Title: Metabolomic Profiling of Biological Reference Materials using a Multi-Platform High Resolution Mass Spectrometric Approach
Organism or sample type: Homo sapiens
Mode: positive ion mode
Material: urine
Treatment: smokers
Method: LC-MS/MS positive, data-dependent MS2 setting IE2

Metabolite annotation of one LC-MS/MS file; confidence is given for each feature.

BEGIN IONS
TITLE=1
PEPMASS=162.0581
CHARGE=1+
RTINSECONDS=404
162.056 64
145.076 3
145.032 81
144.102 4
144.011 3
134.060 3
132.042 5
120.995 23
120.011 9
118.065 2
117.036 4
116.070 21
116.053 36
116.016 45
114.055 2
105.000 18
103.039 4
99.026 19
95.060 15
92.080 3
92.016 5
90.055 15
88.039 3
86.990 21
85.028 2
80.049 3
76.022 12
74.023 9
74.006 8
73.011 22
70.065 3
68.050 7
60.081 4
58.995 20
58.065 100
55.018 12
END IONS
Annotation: No confident match or formula.

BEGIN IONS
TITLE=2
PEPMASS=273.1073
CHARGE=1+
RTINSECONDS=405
255.135 3
255.097 100 C11H15N2O5+ loss of H2O
238.071 21 C11H12NO5+ loss of H2O + NH3
237.086 13 C11H13N2O4+ loss of 2 H2O
229.133 4
229.028 5
227.138 4
227.102 14 C10H15N2O4+ loss of CH2O2
220.061 7 C11H10NO4+ loss of 2 H2O + NH3
210.112 7
210.075 44 C10H12NO4+ loss of CH5NO2
209.091 23 C10H13N2O3+ loss of CH2O2 + H2O
194.081 10 C10H12NO3+ loss of CH5NO3
192.065 19 C10H10NO3+ loss of CH7NO3
173.039 3
164.070 13 C9H10NO2+ loss of C2H7NO4
152.070 4
149.107 4
148.075 3
147.076 7 C5H11N2O3+ loss of C6H6O3
144.065 43 C6H10NO3+ loss of C5H7NO3
130.050 55 C5H8NO3+ loss of C6H9NO3
129.066 12 C5H9N2O2+ loss of C6H8O4
127.039 9 C6H7O3+ loss of C5H10N2O3
126.055 67 C6H8NO2+ loss of C5H9NO4
125.023 15 C6H5O3+ loss of C5H12N2O3
109.028 23 C6H5O2+ loss of C5H12N2O4
101.920 3
101.071 15 C4H9N2O+ loss of C7H8O5
99.044 4
85.028 5 C4H5O2+ loss of C7H12N2O4
84.081 6 C5H10N+ loss of C6H7NO6
84.044 78 C4H6NO+ loss of C7H11NO5
83.060 6 C4H7N2+ loss of C7H10O6
81.033 15 C5H5O+ loss of C6H12N2O5
80.049 5 C5H6N+ loss of C6H11NO6
END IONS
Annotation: Likely formula C11H16N2O6 ([M+H]+, ion C11H17N2O6+). Confidence 0.85.

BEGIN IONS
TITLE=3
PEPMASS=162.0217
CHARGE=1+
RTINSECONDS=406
162.022 100 precursor
145.032 4
144.065 2
120.995 49 C3H5O3S+ loss of C2H3N
120.011 18 C3H6NO2S+ loss of C2H2O
116.052 2
116.016 77 C4H6NOS+ loss of CH2O2
102.985 3
92.016 9 C2H6NOS+ loss of C3H2O2
88.039 3
74.990 4 C2H3OS+ loss of C3H5NO2
74.024 18 C2H4NO2+ loss of C3H4OS
74.006 15 C2H4NS+ loss of C3H4O3
73.028 3 C3H5O2+ loss of C2H3NOS
68.049 7 C4H6N+ loss of CH2O3S
58.065 5 C3H8N+ loss of C2O3S
55.018 3
END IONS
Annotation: Ion formula C5H8NO3S+; adduct and structure open. Confidence 1.00.

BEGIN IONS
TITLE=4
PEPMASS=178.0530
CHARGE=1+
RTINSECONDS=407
161.027 5 C6H9O3S+ loss of NH3
137.014 16
120.011 12 C3H6NO2S+ loss of C3H6O
119.049 2
112.039 8
92.016 2 C2H6NOS+ loss of C4H6O2
88.039 100 C3H6NO2+ loss of C3H6OS
75.031 3
74.024 4 C2H4NO2+ loss of C4H8OS
74.006 2 C2H4NS+ loss of C4H8O3
73.011 4 C3H5S+ loss of C3H7NO3
END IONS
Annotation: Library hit: 2-amino-3-prop-2-enylsulfinylpropanoic acid; C6H11NO3S; [M+H]+; C=CCS(=O)CC(N)C(=O)O.

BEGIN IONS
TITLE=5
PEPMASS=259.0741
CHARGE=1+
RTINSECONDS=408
259.075 45 precursor
242.091 11
241.118 4
213.069 37 C9H13N2O2S+ loss of CH2O2
205.097 3
146.027 100 C5H8NO2S+ loss of C5H7NO2
127.077 2
127.050 4
126.074 3
125.071 9 C6H9N2O+ loss of C4H6O3S
100.021 12 C4H6NS+ loss of C6H9NO4
END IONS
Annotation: Best ion formula, uncertain: C10H15N2O4S+. Confidence 0.78.

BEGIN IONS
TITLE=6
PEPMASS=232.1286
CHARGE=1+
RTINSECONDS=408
232.130 2 precursor
215.102 88 C9H15N2O4+ loss of NH3
197.092 19 C9H13N2O3+ loss of H2O + NH3
189.124 4
173.092 97 C7H13N2O3+ loss of C2H5NO
169.097 4 C8H13N2O2+ loss of CH5NO2
129.102 7 C6H13N2O+ loss of C3H5NO3
128.070 100 C6H10NO2+ loss of C3H8N2O2
127.086 33 C6H11N2O+ loss of C3H7NO3
111.044 3
84.081 83 C5H10N+ loss of C4H8N2O4
60.045 10 C2H6NO+ loss of C7H12N2O3
END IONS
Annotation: Ion formula C9H18N3O4+; adduct and structure open. Confidence 1.00.

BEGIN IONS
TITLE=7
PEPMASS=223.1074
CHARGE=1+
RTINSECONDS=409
223.107 22 precursor
205.097 3
195.112 17 C10H15N2O2+ loss of CO
182.067 39
178.086 36 C10H12NO2+ loss of CH3NO
177.102 3
177.066 3
162.091 2
143.034 3
134.096 78 C9H12N+ loss of C2H3NO3
130.086 59 C6H12NO2+ loss of C5H3NO
94.029 69 C5H4NO+ loss of C6H11NO2
86.096 3
84.081 100 C5H10N+ loss of C6H5NO3
END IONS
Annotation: Ion formula C11H15N2O3+; adduct and structure open. Class: Carboxylic acids and derivatives. Confidence 0.99.

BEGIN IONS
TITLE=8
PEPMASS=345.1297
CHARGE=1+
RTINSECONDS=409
345.129 69 precursor
328.101 5
257.139 5
257.113 100 C11H17N2O5+ loss of C3H4O3
221.145 4
221.103 4
213.087 44 C9H13N2O4+ loss of C5H8O4
213.051 5 C8H9N2O5+ loss of C6H12O3
204.980 4
197.788 3
196.060 15 C9H10NO4+ loss of C5H11NO4
195.076 7 C9H11N2O3+ loss of C5H10O5
186.969 4
182.081 4 C9H12NO3+ loss of C5H9NO5
169.133 4
169.048 7
167.081 34 C8H11N2O2+ loss of C6H10O6
162.021 23
151.086 6 C8H11N2O+ loss of C6H10O7
150.056 4 C8H8NO2+ loss of C6H13NO6
126.092 3
125.071 95 C6H9N2O+
114.066 11
108.044 5 C6H6NO+
85.029 4
72.081 5 C4H10N+
END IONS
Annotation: Ion formula C14H21N2O8+; adduct and structure open. Confidence 0.94.

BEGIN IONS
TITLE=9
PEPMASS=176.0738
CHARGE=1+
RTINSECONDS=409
176.073 100 precursor
158.063 22 C7H12NOS+ loss of H2O
142.086 2 C7H12NO2+ loss of H2S
130.068 72 C6H12NS+ loss of CH2O2
116.071 2 C5H10NO2+ loss of C2H4S
113.042 6 C6H9S+ loss of CH5NO2
102.055 8 C4H8NO2+ loss of C3H6S
90.037 12 C3H8NS+ loss of C4H6O2
89.042 8 C4H9S+ loss of C3H5NO2
84.081 2 C5H10N+ loss of C2H4O2S
73.010 7 C3H5S+ loss of C4H9NO2
58.065 31 C3H8N+ loss of C4H6O2S
56.050 10 C3H6N+ loss of C4H8O2S
END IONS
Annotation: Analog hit: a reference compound | CC(O)CNC(CCS)C(=O)O | [M+H]+ | delta -18.0106 | -H2O. Ion formula C7H14NO2S+. Treat the relationship as a lead only.

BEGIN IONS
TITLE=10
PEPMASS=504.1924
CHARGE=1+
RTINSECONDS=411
504.194 12 precursor
486.181 12 C19H28N5O10+ loss of H2O
389.129 100 C14H21N4O9+ loss of C5H9NO2
371.119 68 C14H19N4O8+ loss of C5H11NO3
353.108 16
345.105 4
343.124 9
332.145 4
327.095 4
325.113 9
299.136 4
281.124 7
274.103 31 C10H16N3O6+
256.092 40 C10H14N3O5+
255.143 3
246.109 6 C9H16N3O5+
238.082 15 C10H12N3O4+
231.097 49 C9H15N2O5+
230.077 3
228.097 12 C9H14N3O4+
217.082 15 C8H13N2O5+
213.087 6 C9H13N2O4+
210.087 8 C9H12N3O3+
199.071 4 C8H11N2O4+
196.061 6
173.055 34 C6H9N2O4+
171.076 5 C7H11N2O3+
145.060 10 C5H9N2O3+
141.066 3
127.050 9 C5H7N2O2+
116.070 54 C5H10NO2+
92.081 4
88.039 5 C3H6NO2+
74.060 9 C3H8NO+
70.065 7 C4H8N+
70.029 4 C3H4NO+
END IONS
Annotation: Likely formula C19H29N5O11 ([M+H]+, ion C19H30N5O11+). Class: Polypeptides. Confidence 1.00.
Ranked candidates for C19H29N5O11 [M+H]+: 0.10 CC(O)C(NC(=O)CNC(=O)C(N)CC(=O)O)C(=O)NC(CC(=O)O)C(=O)N1CCCC1C(=O)O (in silico); 0.90 something else

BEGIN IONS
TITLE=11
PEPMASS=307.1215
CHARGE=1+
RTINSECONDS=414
307.122 9 precursor
164.082 100 C8H10N3O+ loss of C6H9NOS
144.048 34 C6H10NOS+ loss of C8H9N3O
122.071 17 C6H8N3+ loss of C8H11NO2S
END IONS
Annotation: Likely formula C14H19N4O2S ([M]+, ion C14H19N4O2S+). Confidence 0.99.
Ranked candidates for C14H19N4O2S [M]+: 0.20 CC(=O)Nc1nc(C)ncc1C[n+]1csc(CCO)c1C (in silico); 0.09 CC(=O)OCCc1sc[n+](Cc2cnc(C)nc2N)c1C; 0.03 CC(=O)Nc1ccc(C[n+]2csc(CCO)c2C)c(N)n1; 0.68 something else

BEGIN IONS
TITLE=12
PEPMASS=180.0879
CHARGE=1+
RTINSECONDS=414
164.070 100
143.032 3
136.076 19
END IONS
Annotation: No confident match or formula.

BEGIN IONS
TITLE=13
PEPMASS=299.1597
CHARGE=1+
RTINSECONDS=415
299.159 100 precursor
281.149 37 C14H21N2O4+ loss of H2O
271.164 3
266.054 3
264.087 3
222.077 4
208.098 2
182.081 8 C9H12NO3+ loss of C5H11NO2
178.085 5 C10H12NO2+ loss of C4H11NO3
172.894 3
169.133 94 C9H17N2O+ loss of C5H6O4
167.081 9 C8H11N2O2+ loss of C6H12O3
130.086 4
130.050 3
123.092 2
100.076 100 C5H10NO+ loss of C9H13NO4
84.081 4
76.075 3
70.065 3
END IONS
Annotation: Best ion formula, uncertain: C14H23N2O5+. Confidence 0.63.

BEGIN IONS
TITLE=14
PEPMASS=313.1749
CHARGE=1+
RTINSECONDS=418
313.175 100 precursor
296.148 2
295.165 3
295.133 2
295.066 2
277.057 3
271.111 7
269.150 2
240.099 2
225.105 4
214.108 3
184.079 6
169.133 77 C9H17N2O+ loss of C6H8O4
150.091 4 C9H12NO+ loss of C6H13NO4
137.079 10
136.075 6 C8H10NO+ loss of C7H15NO4
132.044 2
100.076 64 C5H10NO+
END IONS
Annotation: Best ion formula, uncertain: C15H25N2O5+. Confidence 0.69.

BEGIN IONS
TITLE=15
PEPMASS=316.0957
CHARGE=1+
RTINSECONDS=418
316.096 35 precursor
280.044 9
213.069 78 C9H13N2O2S+ loss of C3H5NO3
213.048 2
203.048 100 C7H11N2O3S+ loss of C5H7NO2
201.123 6 C9H17N2O3+ loss of C3HNO2S
175.053 2
158.027 2
140.070 11 C7H10NO2+ loss of C5H8N2O3S
140.034 10 C6H6NO3+ loss of C6H12N2O2S
129.102 10 C6H13N2O+ loss of C6H5NO4S
116.070 5 C5H10NO2+
100.021 25 C4H6NS+
85.028 2
74.006 3
72.081 2
END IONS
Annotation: Likely formula C12H17N3O5S ([M+H]+, ion C12H18N3O5S+). Confidence 0.91.

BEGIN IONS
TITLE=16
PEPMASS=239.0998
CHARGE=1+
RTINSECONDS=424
239.100 100 precursor
221.090 3 C9H14N2NaO3+ loss of H2O
211.106 1
197.089 4 C7H14N2NaO3+ loss of C2H2O
194.042 14 C7H9NNaO4+ loss of C2H7N
193.096 1
180.064 1 C7H11NNaO3+ loss of C2H5NO
179.079 2 C7H12N2NaO2+ loss of C2H4O2
152.068 3 C6H11NNaO2+ loss of C3H5NO2
152.031 1 C5H7NNaO3+ loss of C4H9NO
151.084 13 C6H12N2NaO+ loss of C3H4O3
84.044 2 C4H6NO+ loss of C5H10NNaO3
END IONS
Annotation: Likely formula C9H16N2O4 ([M+Na]+, ion C9H16N2NaO4+). Confidence 0.98.
Ranked candidates for C9H16N2O4 [M+Na]+: 0.18 N-acetyltheanine, CCNC(=O)CCC(NC(C)=O)C(=O)O; 0.82 something else

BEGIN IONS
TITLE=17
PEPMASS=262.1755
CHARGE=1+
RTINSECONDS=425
244.061 5
203.091 16
185.081 7
182.081 7
172.097 7 C8H14NO3+ loss of C3H10N2O
158.063 4
145.049 36 C6H9O4+ loss of C5H15N3
136.076 5 C8H10NO+ loss of C3H14N2O3
122.027 7
112.076 10 C6H10NO+ loss of C5H14N2O3
103.039 11 C4H7O3+ loss of C7H17N3O
101.060 12 C5H9O2+ loss of C6H15N3O2
85.028 100 C4H5O2+ loss of C7H19N3O2
78.043 4
75.905 4
74.958 3
70.065 4
60.081 21 C3H10N+
END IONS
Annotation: Ion formula C11H24N3O4+; adduct and structure open. This ion alone may not settle the call. Confidence 0.92.

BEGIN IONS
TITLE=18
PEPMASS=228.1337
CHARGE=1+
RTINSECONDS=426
228.136 32 precursor
210.090 4
182.129 100 C9H16N3O+ loss of CH2O2
84.081 45 C5H10N+ loss of C5H8N2O3
END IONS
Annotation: Likely formula C10H17N3O3 ([M+H]+, ion C10H18N3O3+). Confidence 0.82.
